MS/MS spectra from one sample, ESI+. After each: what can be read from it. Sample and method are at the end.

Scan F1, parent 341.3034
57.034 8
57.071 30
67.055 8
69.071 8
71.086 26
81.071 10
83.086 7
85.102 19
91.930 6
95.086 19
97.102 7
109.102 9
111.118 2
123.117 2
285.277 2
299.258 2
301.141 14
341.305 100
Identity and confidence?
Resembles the [M+H-H2O]+ spectrum of MG 14:0 (m/z 285.2424); the precursor differs by +C4H8. 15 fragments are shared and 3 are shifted. That gives C21H41O3+. Reads as C4H8 more (longer chain). Treat the relationship as a lead only. Elutes at 14.8 min.
Peaks: 341.305 precursor; 285.277 C18H37O2+ (loss of C3H4O); 123.117 C9H15+; 111.118 C8H15+; 109.102 C8H13+; 97.102 C7H13+; 95.086 C7H11+; 85.102 C6H13+; 83.086 C6H11+; 81.071 C6H9+; 71.086 C5H11+; 69.071 C5H9+; 67.055 C5H7+; 57.071 C4H9+; 57.034 C3H5O+

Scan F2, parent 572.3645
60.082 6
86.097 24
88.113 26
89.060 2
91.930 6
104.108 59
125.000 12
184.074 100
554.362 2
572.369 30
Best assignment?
Composition C30H55NO7P+; not identified further. Confidence 0.99. Elutes at 3.9 min.
Peaks: 572.369 precursor; 184.074 C5H15NO4P+; 125.000 C2H6O4P+; 104.108 C5H14NO+; 88.113 C5H14N+; 86.097 C5H12N+; 60.082 C3H10N+

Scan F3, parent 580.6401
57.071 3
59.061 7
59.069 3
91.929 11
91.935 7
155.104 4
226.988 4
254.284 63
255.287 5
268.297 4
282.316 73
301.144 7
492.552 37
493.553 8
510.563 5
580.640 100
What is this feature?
Composition C39H82NO+; not identified further. Confidence 0.99. Elutes at 17.9 min.
Peaks: 580.640 precursor; 510.563 C34H72NO+ (loss of C5H10); 492.552 C34H70N+ (loss of C5H12O); 282.316 C19H40N+; 254.284 C17H36N+; 57.071 C4H9+

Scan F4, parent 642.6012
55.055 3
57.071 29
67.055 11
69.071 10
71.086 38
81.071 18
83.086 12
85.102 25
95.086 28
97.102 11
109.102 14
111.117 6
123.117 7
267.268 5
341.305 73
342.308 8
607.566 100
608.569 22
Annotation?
Composition C39H80NO5+; not identified further. Confidence 1.00. Elutes at 14.8 min.
Peaks: 607.566 C39H75O4+ (loss of H2O + NH3); 341.305 C21H41O3+; 267.268 C18H35O+; 123.117 C9H15+; 111.117 C8H15+; 109.102 C8H13+; 97.102 C7H13+; 95.086 C7H11+; 85.102 C6H13+; 83.086 C6H11+; 81.071 C6H9+; 71.086 C5H11+; 69.071 C5H9+; 67.055 C5H7+; 57.071 C4H9+

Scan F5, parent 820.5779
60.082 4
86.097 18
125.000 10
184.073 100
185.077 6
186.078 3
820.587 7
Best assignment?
Composition C45H84NNaO8P+; not identified further. This ion alone may not settle the call. Confidence 0.91. Elutes at 12.5 min.
Peaks: 820.587 precursor; 86.097 C5H12N+; 60.082 C3H10N+

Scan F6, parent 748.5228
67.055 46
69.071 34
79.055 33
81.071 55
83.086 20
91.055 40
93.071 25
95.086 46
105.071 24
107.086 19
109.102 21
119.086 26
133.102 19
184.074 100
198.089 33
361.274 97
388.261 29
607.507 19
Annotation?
Composition C43H75NO7P+; not identified further. Confidence 0.99. Elutes at 12.4 min.
Peaks: 388.261 C20H39NO4P+; 361.274 C23H37O3+; 198.089 C6H17NO4P+; 184.074 C5H15NO4P+; 133.102 C10H13+; 119.086 C9H11+; 109.102 C8H13+; 107.086 C8H11+; 105.071 C8H9+; 95.086 C7H11+; 93.071 C7H9+; 91.055 C7H7+; 83.086 C6H11+; 81.071 C6H9+; 79.055 C6H7+; 69.071 C5H9+; 67.055 C5H7+

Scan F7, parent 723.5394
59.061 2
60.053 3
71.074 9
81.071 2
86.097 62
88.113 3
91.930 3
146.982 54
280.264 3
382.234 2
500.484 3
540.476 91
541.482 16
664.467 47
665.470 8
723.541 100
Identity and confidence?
[M+Na]+ of SM 34:2;O2, C39H77N2O6P. Confidence 0.96. Elutes at 10.5 min.
Peaks: 723.541 precursor; 664.467 C36H68NNaO6P+ (loss of C3H9N); 86.097 C5H12N+

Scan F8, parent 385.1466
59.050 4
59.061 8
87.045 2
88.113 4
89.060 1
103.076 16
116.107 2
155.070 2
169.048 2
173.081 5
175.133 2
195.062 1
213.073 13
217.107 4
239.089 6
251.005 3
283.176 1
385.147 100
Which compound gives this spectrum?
Likely formula C16H26O9 ([M+Na]+, ion C16H26NaO9+). Likely class: Carboxylic acids and derivatives. Confidence 0.96. Elutes at 1.7 min.
Peaks: 385.147 precursor; 239.089 C10H16NaO5+; 213.073 C8H14NaO5+; 195.062 C8H12NaO4+; 175.133 C9H19O3+; 173.081 C8H13O4+; 169.048 C6H10NaO4+; 155.070 C8H11O3+; 103.076 C5H11O2+; 89.060 C4H9O2+; 87.045 C4H7O2+; 59.050 C3H7O+
Ranked candidates for C16H26O9 [M+Na]+: O=C(O)CCCCC(=O)OCCOC(=O)CCCCC(=O)OCCO (in silico) 10%; other 90%

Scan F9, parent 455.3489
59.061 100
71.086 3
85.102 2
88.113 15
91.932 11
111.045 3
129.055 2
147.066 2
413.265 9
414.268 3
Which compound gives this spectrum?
Composition C25H47N2O5+; not identified further. This ion alone may not settle the call. Confidence 0.95. Elutes at 3.4 min.
Peaks: 88.113 C5H14N+; 59.061 C2H7N2+

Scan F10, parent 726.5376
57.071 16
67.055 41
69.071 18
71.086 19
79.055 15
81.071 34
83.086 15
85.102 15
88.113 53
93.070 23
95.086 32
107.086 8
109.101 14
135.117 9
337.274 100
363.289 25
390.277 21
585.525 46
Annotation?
Composition C41H77NO7P+; not identified further. Confidence 0.96. Elutes at 13.1 min.
Peaks: 585.525 C39H69O3+; 363.289 C23H39O3+; 337.274 C21H37O3+; 135.117 C10H15+; 109.101 C8H13+; 107.086 C8H11+; 95.086 C7H11+; 93.070 C7H9+; 88.113 C5H14N+; 85.102 C6H13+; 83.086 C6H11+; 81.071 C6H9+; 79.055 C6H7+; 71.086 C5H11+; 69.071 C5H9+; 67.055 C5H7+; 57.071 C4H9+

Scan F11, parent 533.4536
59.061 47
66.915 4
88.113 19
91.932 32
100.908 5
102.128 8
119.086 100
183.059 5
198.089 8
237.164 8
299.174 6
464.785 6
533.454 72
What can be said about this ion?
Likely formula C32H62O4 ([M+Na]+, ion C32H62NaO4+). Likely class: Fatty Acyls. This ion alone may not settle the call. Confidence 0.91. Elutes at 3.4 min.
Peaks: 533.454 precursor; 119.086 C9H11+

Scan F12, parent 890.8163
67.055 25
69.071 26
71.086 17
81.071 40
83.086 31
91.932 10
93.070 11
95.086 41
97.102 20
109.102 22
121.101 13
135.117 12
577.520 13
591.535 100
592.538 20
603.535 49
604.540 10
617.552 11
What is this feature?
Composition C56H108NO6+; not identified further. Confidence 1.00. Elutes at 16.8 min.
Peaks: 617.552 C40H73O4+; 603.535 C39H71O4+; 591.535 C38H71O4+; 577.520 C37H69O4+; 135.117 C10H15+; 121.101 C9H13+; 109.102 C8H13+; 97.102 C7H13+; 95.086 C7H11+; 93.070 C7H9+; 83.086 C6H11+; 81.071 C6H9+; 71.086 C5H11+; 69.071 C5H9+; 67.055 C5H7+

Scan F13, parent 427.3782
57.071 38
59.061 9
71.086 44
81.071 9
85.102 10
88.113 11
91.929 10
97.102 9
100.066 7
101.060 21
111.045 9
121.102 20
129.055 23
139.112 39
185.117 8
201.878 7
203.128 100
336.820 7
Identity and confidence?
Likely formula C26H50O4 ([M+H]+, ion C26H51O4+). Confidence 0.94. Elutes at 13.3 min.
Peaks: 203.128 C10H19O4+; 185.117 C10H17O3+; 139.112 C9H15O+; 129.055 C6H9O3+; 121.102 C9H13+; 111.045 C6H7O2+; 101.060 C5H9O2+; 97.102 C7H13+; 85.102 C6H13+; 81.071 C6H9+; 71.086 C5H11+; 57.071 C4H9+
Ranked candidates for C26H50O4 [M+H]+: bis (2ethylhexyl) sebacate, CCCCC(CC)COC(=O)CCCCCCCCC(=O)OCC(CC)CCCC 30%; Dioctyl sebacate, CCCCCCCCOC(=O)CCCCCCCCC(=O)OCCCCCCCC 15%; bis(6-methylheptyl) decanedioate, CC(C)CCCCCOC(=O)CCCCCCCCC(=O)OCCCCCC(C)C 5%; bis(2,2,4-trimethylpentyl) decanedioate, CC(C)CC(C)(C)COC(=O)CCCCCCCCC(=O)OCC(C)(C)CC(C)C 3%; other 47%

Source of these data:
Organism: Homo sapiens
MS platform: Q-Exactive
Preparation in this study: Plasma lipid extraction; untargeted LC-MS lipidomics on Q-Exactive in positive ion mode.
Method: positive mode LC-MS, Q-Exactive
Material: plasma
Clinical group: early-stage lung cancer
Study: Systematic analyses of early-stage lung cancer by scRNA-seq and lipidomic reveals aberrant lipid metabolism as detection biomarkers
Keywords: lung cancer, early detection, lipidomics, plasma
